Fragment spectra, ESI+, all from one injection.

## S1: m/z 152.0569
[(70.065,12%) | (107.035,4%) (C4H3N4+) | (110.035,41%) (C4H4N3O+) | (110.071,14%) | (134.048,3%) | (135.030,96%) (C5H3N4O+) | (136.012,4%) | (136.035,12%) | (152.057,100%) (precursor)]
Identity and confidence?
Ion formula C5H6N5O+; adduct and structure open. Retention 5.5 min.

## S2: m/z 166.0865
[(77.038,1%) | (79.055,2%) (C6H7+) | (93.067,1%) | (103.054,11%) (C8H7+) | (107.049,4%) (C7H7O+) | (120.081,100%) (C8H10N+) | (121.084,12%) | (131.048,3%) (C9H7O+)]
What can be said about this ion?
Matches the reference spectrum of Phenylalanine. Formula C9H11NO2, ion [M+H]+, structure NC(Cc1ccccc1)C(=O)O. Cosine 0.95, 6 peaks. Retention 5.6 min.

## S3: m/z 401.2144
[(70.062,26%) | (112.088,10%) (C5H10N3+) | (115.086,20%) (C5H11N2O+) | (116.070,33%) (C5H10NO2+) | (130.049,13%) | (136.061,9%) | (140.080,15%) | (226.119,7%) | (251.130,7%) | (286.151,28%) (C11H20N5O4+) | (304.161,20%) (C11H22N5O5+) | (305.165,8%) | (342.162,7%) (C13H22N6O5+•) | (401.214,100%) (precursor)]
Best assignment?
C16H29N6O6+; most likely C16H28N6O6 as [M+H]+. No structure assigned. Retention 6.1 min.

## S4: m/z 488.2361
[(70.064,5%) | (84.080,8%) (C5H10N+) | (129.102,100%) (C6H13N2O+) | (130.105,14%) | (136.062,10%) (C5H6N5+) | (152.055,18%) (C4H10NO5+) | (226.119,25%) (C10H16N3O3+) | (227.119,6%) | (244.129,22%) (C10H18N3O4+) | (244.162,4%) | (355.159,11%) (C15H23N4O6+) | (373.173,5%) | (391.181,4%) (C15H27N4O8+) | (488.232,17%) (precursor)]
Best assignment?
C20H34N5O9+; most likely C20H33N5O9 as [M+H]+. No structure assigned. Retention 6.1 min.
Candidates for C20H33N5O9 [M+H]+, with the chance of each: Ac-SDKP, CC(=O)NC(CO)C(=O)NC(CC(=O)O)C(=O)NC(CCCCN)C(=O)N1CCCC1C(=O)O (0.50); NCCCCC(NC(=O)C(CC(=O)O)NC(=O)C(N)CCC(=O)O)C(=O)N1CCCC1C(=O)O (in silico) (0.06); none of these (0.44)

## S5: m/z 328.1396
[(70.065,56%) (C4H8N+) | (72.081,34%) (C4H10N+) | (120.081,53%) (C8H10N+) | (127.088,66%) | (130.052,31%) | (132.080,41%) (C9H10N+) | (155.083,61%) | (166.087,63%) | (175.118,23%) | (246.112,23%) (C14H16NO3+) | (264.122,39%) (C14H18NO4+) | (292.118,100%) (C15H18NO5+) | (293.120,24%) | (310.128,66%) (C15H20NO6+)]
Identity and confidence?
Ion formula C15H22NO7+; adduct and structure open. Retention 6.2 min.

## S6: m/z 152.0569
[(56.047,5%) | (70.065,4%) | (100.083,3%) | (110.034,29%) (C4H4N3O+) | (111.039,5%) | (112.038,3%) | (134.039,3%) | (135.029,42%) (C5H3N4O+) | (136.030,4%) | (138.063,2%) | (152.057,100%) (precursor)]
Which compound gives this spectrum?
Ion formula C5H6N5O+; adduct and structure open. Likely class: Imidazopyrimidines. Retention 6.3 min.

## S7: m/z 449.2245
[(70.065,13%) (C4H8N+) | (84.045,18%) (C4H6NO+) | (126.055,100%) (C6H8NO2+) | (127.060,11%) | (132.101,8%) (C6H14NO2+) | (136.061,16%) (C4H10NO4+) | (186.080,12%) | (187.105,17%) | (200.139,13%) (C9H18N3O2+) | (201.146,7%) | (204.086,22%) (C8H14NO5+) | (212.091,38%) (C10H14NO4+) | (229.118,18%) (C10H17N2O4+) | (246.145,28%) (C10H20N3O4+)]
What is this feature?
C18H33N4O9+; most likely C18H32N4O9 as [M+H]+. No structure assigned. Retention 6.4 min.
Candidates for C18H32N4O9 [M+H]+, with the chance of each: CC(=O)NC1C(NC(=O)CC(N)C(=O)NC(CC(C)C)C(=O)O)OC(CO)C(O)C1O (in silico) (0.10); CCC(C)C(NC(=O)C(N)CC(=O)NC1OC(CO)C(O)C(O)C1NC(C)=O)C(=O)O (in silico) (0.03); none of these (0.87)

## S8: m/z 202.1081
[(60.077,20%) | (70.028,29%) (C3H4NO+) | (72.042,31%) | (75.044,28%) (C3H7O2+) | (98.023,100%) (C4H4NO2+) | (100.039,22%) (C4H6NO2+) | (116.032,20%) | (124.073,31%) | (125.078,32%) | (126.055,20%) (C6H8NO2+) | (138.051,20%) | (142.086,55%) (C7H12NO2+) | (184.094,24%) | (202.106,52%) (precursor)]
What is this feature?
Ion formula C9H16NO4+; adduct and structure open. Retention 6.6 min.
Candidates for C9H17NO5 [M+H-H2O]+, with the chance of each: pantothenic acid, CC(C)(CO)C(O)C(=O)NCCC(=O)O (0.30); none of these (0.70)

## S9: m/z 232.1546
[(60.081,14%) (C3H10N+) | (71.049,1%) (C4H7O+) | (74.060,2%) | (85.028,100%) (C4H5O2+) | (86.031,8%) | (87.034,1%) | (96.079,1%) | (112.075,1%) | (144.102,3%) (C7H14NO2+) | (146.104,1%) | (173.081,9%) (C8H13O4+) | (217.050,1%) | (232.157,11%)]
Annotation?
[M+H]+ of CAR 4:0, C11H21NO4; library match, given at the level the spectrum supports. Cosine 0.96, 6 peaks. Retention 6.6 min.

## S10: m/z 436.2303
[(60.044,24%) (C2H6NO+) | (74.060,22%) (C3H8NO+) | (84.042,14%) | (86.095,16%) | (126.055,100%) (C6H8NO2+) | (138.055,45%) (C7H8NO2+) | (144.067,60%) (C9H8N2+•) | (168.067,33%) (C11H8N2+•) | (186.076,60%) (C8H12NO4+) | (187.140,20%) | (204.087,48%) (C8H14NO5+) | (205.090,15%) | (233.150,100%) (C10H21N2O4+) | (234.150,12%)]
Which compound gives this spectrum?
C18H34N3O9+; most likely C18H33N3O9 as [M+H]+. No structure assigned. Likely class: Organooxygen compounds. Retention 6.6 min.
Candidates for C18H33N3O9 [M+H]+, with the chance of each: CC(=O)NC1C(OC(C)C(N)C(=O)NC(CC(C)C)C(=O)O)OC(CO)C(O)C1O (in silico) (0.10); CCC(C)C(NC(=O)C(N)C(C)OC1OC(CO)C(O)C(O)C1NC(C)=O)C(=O)O (in silico) (0.06); none of these (0.84)

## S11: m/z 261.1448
[(70.065,13%) (C4H8N+) | (72.080,8%) (C4H10N+) | (84.044,56%) (C4H6NO+) | (85.045,8%) | (86.096,100%) (C5H12N+) | (87.097,18%) | (102.055,58%) (C4H8NO2+) | (132.101,65%) (C6H14NO2+) | (133.105,12%) | (141.061,8%) | (150.053,9%) | (197.129,50%) (C10H17N2O2+) | (243.130,9%) | (244.136,14%)]
Which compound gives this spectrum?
C11H21N2O5+; most likely C11H20N2O5 as [M+H]+. No structure assigned. Retention 6.6 min.
Candidates for C11H20N2O5 [M+H]+, with the chance of each: Glu-Leu, CC(C)CC(NC(=O)C(N)CCC(=O)O)C(=O)O (0.50); glutamylisoleucine, CCC(C)C(NC(=O)C(N)CCC(=O)O)C(=O)O (0.04); none of these (0.46)

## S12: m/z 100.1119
[(55.054,100%) (C4H7+) | (56.056,17%) | (56.065,3%) | (57.069,31%) (C4H9+) | (60.988,7%) | (61.010,17%) | (77.041,9%) | (83.088,14%) | (84.080,14%) (C5H10N+) | (100.109,28%)]
What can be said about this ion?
C6H14N+; most likely C6H13N as [M+H]+. No structure assigned. Retention 6.7 min.
Candidates for C6H13N [M+H]+, with the chance of each: CC1CCCCN1 (0.16); Cyclohexylamine, NC1CCCCC1 (0.09); 3-methylpiperidine, CC1CCCNC1 (0.05); none of these (0.70)

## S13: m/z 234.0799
[(58.995,39%) (C2H3S+) | (60.991,13%) (CHO3+) | (74.023,13%) (C2H4NO2+) | (84.080,84%) (C5H10N+) | (85.028,19%) (C4H5O2+) | (85.084,16%) | (86.031,28%) | (86.988,39%) | (87.033,19%) | (88.039,69%) (C3H6NO2+) | (105.000,37%) (C3H5O2S+) | (130.086,42%) (C6H12NO2+) | (142.069,48%) (C7H12NS+) | (188.074,100%) (C8H14NO2S+)]
Identity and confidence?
C9H16NO4S+; most likely C9H15NO4S as [M+H]+. No structure assigned. Likely class: Carboxylic acids and derivatives. Retention 6.7 min.
Candidates for C9H15NO4S [M+H]+, with the chance of each: CC(C)CC1(C(=O)O)NC(C(=O)O)CS1 (in silico) (0.16); none of these (0.84)

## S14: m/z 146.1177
[(86.943,2%) | (100.112,46%) (C6H14N+) | (104.049,1%) | (117.933,4%) | (130.051,1%) | (131.086,2%) | (146.118,100%) (precursor)]
Best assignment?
Ion formula C7H16NO2+; adduct and structure open. Likely class: Carboxylic acids and derivatives. Retention 6.8 min.

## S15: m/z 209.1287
[(56.050,10%) (C3H6N+) | (70.063,9%) | (70.074,3%) | (82.065,8%) (C5H8N+) | (84.080,88%) (C5H10N+) | (94.065,10%) (C6H8N+) | (96.081,16%) (C6H10N+) | (98.097,17%) (C6H12N+) | (107.072,4%) | (120.081,9%) (C8H10N+) | (130.087,3%) | (133.086,8%) | (148.112,100%) (C10H14N+) | (149.114,14%)]
Annotation?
Ion formula C11H17N2O2+; adduct and structure open. Retention 6.9 min.

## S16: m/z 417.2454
[(70.064,12%) (C4H8N+) | (72.081,6%) (C4H10N+) | (86.096,43%) (C5H12N+) | (115.087,8%) (C5H11N2O+) | (116.072,5%) | (158.092,9%) (C6H12N3O2+) | (175.120,23%) | (176.118,6%) (C10H14N3+) | (215.136,4%) | (225.126,8%) | (271.177,12%) (C12H23N4O3+) | (272.180,5%) | (399.238,4%) | (417.245,100%) (precursor)]
Best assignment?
C17H33N6O6+; most likely C17H32N6O6 as [M+H]+. No structure assigned. Retention 6.9 min.

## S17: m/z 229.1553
[(57.032,1%) | (60.080,7%) (C3H10N+) | (70.065,97%) (C4H8N+) | (71.049,2%) | (71.067,6%) | (74.059,2%) | (85.029,100%) (C4H5O2+) | (86.097,10%) (C5H12N+) | (120.068,1%) | (143.119,1%) | (144.103,2%) | (173.083,6%) | (229.152,4%) (precursor)]
What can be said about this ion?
Ion formula C11H21N2O3+; adduct and structure open. Retention 6.9 min.

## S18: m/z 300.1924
[(57.069,4%) | (62.059,6%) | (70.065,52%) (C4H8N+) | (86.096,25%) (C5H12N+) | (102.091,53%) | (103.095,3%) | (123.117,13%) | (126.055,4%) (C6H8NO2+) | (128.105,5%) | (183.150,9%) (C10H19N2O+) | (185.171,3%) | (187.108,100%) (C8H15N2O3+) | (188.109,10%) | (211.141,5%)]
Best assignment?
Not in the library, but it fragments like diprotin A (CCC(C)C(N)C(=O)N1CCCC1C(=O)NC(C(=O)O)C(C)CC) offset by -42.0470 = -C3H6. So [M+H]+ of C14H25N3O4. The link is tentative. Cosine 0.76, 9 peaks. Retention 7.1 min.

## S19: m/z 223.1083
[(84.042,7%) | (84.077,5%) | (110.060,3%) | (120.080,100%) (C8H10N+) | (121.083,31%) | (132.083,3%) | (133.029,13%) (C8H5O2+) | (133.081,5%) | (141.101,6%) (C7H13N2O+) | (149.059,4%) | (150.062,8%) | (166.087,20%) (C9H12NO2+) | (167.097,2%) | (177.097,3%)]
Which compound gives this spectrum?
Ion formula C11H15N2O3+; adduct and structure open. Another ion of the same compound would help confirm this. Retention 7.2 min.

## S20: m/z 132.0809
[(61.010,1%) | (79.051,2%) | (88.010,2%) | (91.055,3%) | (93.057,1%) | (105.069,3%) (C8H9+) | (106.067,3%) | (115.053,20%) (C9H7+) | (116.054,2%) | (117.057,41%) (C8H7N+•) | (118.061,5%) | (120.068,1%) | (130.066,2%) | (132.081,100%) (precursor)]
What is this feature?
Ion formula C9H10N+; adduct and structure open. Possibly formed in the source. Retention 7.2 min.

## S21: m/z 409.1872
[(84.080,1%) | (118.066,2%) | (130.067,1%) | (143.074,1%) | (144.081,1%) | (146.060,8%) (C9H8NO+) | (148.059,1%) | (159.092,2%) | (160.091,1%) | (188.071,100%) (C11H10NO2+) | (189.074,15%) | (205.099,28%) | (206.102,3%)]
Which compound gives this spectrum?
Ion formula C22H25N4O4+; adduct and structure open. Likely class: Indoles and derivatives. Retention 7.2 min.
Candidates for C11H12N2O2 [2M+H]+, with the chance of each: Tryptophan, NC(Cc1c[nH]c2ccccc12)C(=O)O (0.30); none of these (0.70)

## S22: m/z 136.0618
[(92.029,2%) | (94.041,11%) (C4H4N3+) | (96.040,2%) | (119.035,12%) (C5H3N4+) | (136.061,100%) (precursor)]
Best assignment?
Ion formula C5H6N5+; adduct and structure open. Retention 7.3 min.

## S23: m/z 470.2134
[(70.065,27%) (C4H8N+) | (72.079,27%) | (74.060,52%) (C3H8NO+) | (84.044,21%) (C4H6NO+) | (86.097,18%) (C5H12N+) | (126.055,100%) (C6H8NO2+) | (127.056,19%) | (138.054,47%) (C7H8NO2+) | (144.064,48%) (C6H10NO3+) | (166.086,39%) (C9H12NO2+) | (168.066,35%) | (186.077,72%) (C8H12NO4+) | (204.087,45%) (C8H14NO5+) | (267.133,73%) (C13H19N2O4+)]
Which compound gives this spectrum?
C21H32N3O9+; most likely C21H31N3O9 as [M+H]+. No structure assigned. Likely class: Carboxylic acids and derivatives. Retention 7.4 min.
Candidates for C21H31N3O9 [M+H]+, with the chance of each: CC(=O)NC1C(OC(C)C(N)C(=O)NC(Cc2ccccc2)C(=O)O)OC(CO)C(O)C1O (in silico) (0.22); none of these (0.78)

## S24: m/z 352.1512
[(70.065,5%) (C4H8N+) | (84.043,4%) | (84.078,2%) | (116.070,2%) | (120.080,100%) (C8H10N+) | (121.083,14%) | (130.051,2%) | (143.082,1%) | (161.093,3%) | (184.169,2%) | (186.088,3%) | (205.094,2%) | (223.107,12%) (C11H15N2O3+) | (224.110,2%)]
Best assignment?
C16H22N3O6+; most likely C16H21N3O6 as [M+H]+. No structure assigned. Likely class: Carboxylic acids and derivatives. Retention 7.6 min.
Candidates for C16H21N3O6 [M+H]+, with the chance of each: NC(CCC(=O)NC(Cc1ccccc1)C(=O)NCC(=O)O)C(=O)O (in silico) (0.20); Glu-Phe-Gly, NC(CCC(=O)O)C(=O)NC(Cc1ccccc1)C(=O)NCC(=O)O (0.04); Gly-Phe-Glu, NCC(=O)NC(Cc1ccccc1)C(=O)NC(CCC(=O)O)C(=O)O (0.03); none of these (0.73)

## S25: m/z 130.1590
[(55.052,7%) | (57.069,100%) (C4H9+) | (58.077,7%) | (58.994,11%) | (62.928,4%) | (74.096,70%) (C4H12N+) | (84.044,12%) | (86.004,24%) | (86.093,5%) | (87.011,7%) | (87.060,6%) | (88.003,3%) | (106.000,4%) | (130.158,48%) (precursor)]
What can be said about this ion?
Ion formula C8H20N+; adduct and structure open. Retention 7.9 min.

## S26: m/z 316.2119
[(62.060,13%) (C2H8NO+) | (81.070,2%) | (84.077,1%) | (86.097,1%) | (102.091,100%) (C5H12NO+) | (103.094,10%) | (115.040,5%) | (123.116,25%) (C9H15+) | (124.120,2%) | (128.108,2%) | (133.051,1%) | (184.169,1%) | (188.076,2%) | (316.212,25%) (precursor)]
What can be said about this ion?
C16H30NO5+; most likely C16H29NO5 as [M+H]+. No structure assigned. Retention 8.2 min.
Candidates for C16H29NO5 [M+H]+, with the chance of each: COC(=O)CCC(=O)OCCN1C(C)(C)CC(O)CC1(C)C (0.11); CC1(C)CC(OC(=O)CCCC(=O)O)CC(C)(C)N1CCO (in silico) (0.03); COC(=O)CCC(=O)OC1CC(C)(C)N(CCO)C(C)(C)C1 (in silico) (0.03); none of these (0.83)

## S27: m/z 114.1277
[(55.055,100%) (C4H7+) | (56.057,15%) | (60.983,8%) | (63.002,6%) | (69.070,7%) (C5H9+) | (70.065,13%) (C4H8N+) | (84.045,11%) | (88.932,10%) | (91.058,5%) | (114.128,14%) (precursor)]
Best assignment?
Ion formula C7H16N+; adduct and structure open. Possibly formed in the source. Retention 8.5 min.

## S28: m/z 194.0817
[(69.071,3%) | (76.039,52%) (C2H6NO2+) | (91.054,100%) (C7H7+ benzyl/tropylium) | (92.058,15%) | (98.981,3%) | (148.114,4%)]
What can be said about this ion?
C10H11NO3, seen as [M+H]+; assigned to Phenylacetylglycine, O=C(O)CNC(=O)Cc1ccccc1. Likely class: Carboxylic acids and derivatives. Retention 8.9 min.
Candidates for C10H11NO3 [M+H]+, with the chance of each: Phenylacetylglycine, O=C(O)CNC(=O)Cc1ccccc1 (0.91); none of these (0.09)

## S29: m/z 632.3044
[(70.065,19%) (C4H8N+) | (72.081,9%) (C4H10N+) | (86.096,21%) (C5H12N+) | (110.071,100%) (C5H8N3+) | (129.105,7%) | (252.156,6%) | (257.142,10%) | (285.134,14%) | (352.197,14%) | (380.191,58%) | (381.194,13%) | (390.177,20%) | (527.255,13%) (C23H37N5O9+•) | (632.302,32%) (precursor)]
Best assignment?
C29H42N7O9+; most likely C29H41N7O9 as [M+H]+. No structure assigned. Retention 9.2 min.

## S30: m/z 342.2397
[(61.010,3%) | (70.065,100%) (C4H8N+) | (71.067,6%) | (72.081,14%) (C4H10N+) | (86.097,24%) (C5H12N+) | (130.047,3%) | (167.153,4%) | (183.148,15%) (C10H19N2O+) | (184.150,4%) | (211.143,12%) (C11H19N2O2+) | (212.142,3%) | (229.155,98%) (C11H21N2O3+) | (230.159,12%) | (342.238,7%) (precursor)]
Identity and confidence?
Neutral formula C17H31N3O4 ([M+H]+); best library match diprotin A, SMILES CCC(C)C(N)C(=O)N1CCCC1C(=O)NC(C(=O)O)C(C)CC. Regioisomers cannot be ruled out by MS2. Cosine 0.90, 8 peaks. Retention 9.3 min.

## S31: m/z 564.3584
[(70.065,13%) | (72.082,5%) | (86.095,11%) | (87.042,11%) | (88.049,5%) | (89.059,100%) (C4H9O2+ (piece *CCOCCO)) | (117.091,7%) (C6H13O2+) | (129.106,5%) | (133.085,97%) (C6H13O3+ (piece *CCOCCOCCO)) | (134.089,14%) | (177.112,18%) (C8H17O4+ (piece *CCOCCOCCOCCO)) | (221.138,4%) (C10H21O5+ (piece *CCOCCOCCOCCOCCO)) | (226.156,4%) | (547.324,4%)]
Annotation?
C24H50O13, seen as [M+NH4]+; assigned to dodecaethylene glycol, OCCOCCOCCOCCOCCOCCOCCOCCOCCOCCOCCOCCO. Likely class: Organooxygen compounds. Retention 9.4 min.
Candidates for C24H50O13 [M+NH4]+, with the chance of each: dodecaethylene glycol, OCCOCCOCCOCCOCCOCCOCCOCCOCCOCCOCCOCCO (0.92); none of these (0.08)

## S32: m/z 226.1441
[(67.054,6%) (C5H7+) | (69.070,11%) (C5H9+) | (76.039,31%) (C2H6NO2+) | (81.068,17%) | (93.069,6%) (C7H9+) | (109.067,7%) | (109.101,100%) (C8H13+) | (110.101,16%) | (123.116,21%) (C9H15+) | (124.073,9%) | (126.056,6%) (C6H8NO2+) | (151.111,10%) (C10H15O+) | (167.068,9%) | (182.118,7%)]
Which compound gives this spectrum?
Ion formula C12H20NO3+; adduct and structure open. Likely class: Carboxylic acids and derivatives. Retention 9.5 min.

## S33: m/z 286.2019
[(60.081,8%) (C3H10N+) | (81.067,3%) | (83.085,2%) | (85.028,100%) (C4H5O2+) | (86.032,2%) | (97.099,4%) | (103.040,2%) | (107.087,2%) | (113.093,2%) | (125.097,12%) | (143.102,2%) | (144.102,2%) | (227.128,7%) (C12H19O4+) | (286.200,16%) (precursor)]
Best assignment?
Ion formula C15H28NO4+; adduct and structure open. Retention 11.0 min.

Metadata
Species: Homo sapiens
Instrument: 6545 Q-TOF LC/MS
Material: lung cancer cell lysate
Strain: A549
Dataset: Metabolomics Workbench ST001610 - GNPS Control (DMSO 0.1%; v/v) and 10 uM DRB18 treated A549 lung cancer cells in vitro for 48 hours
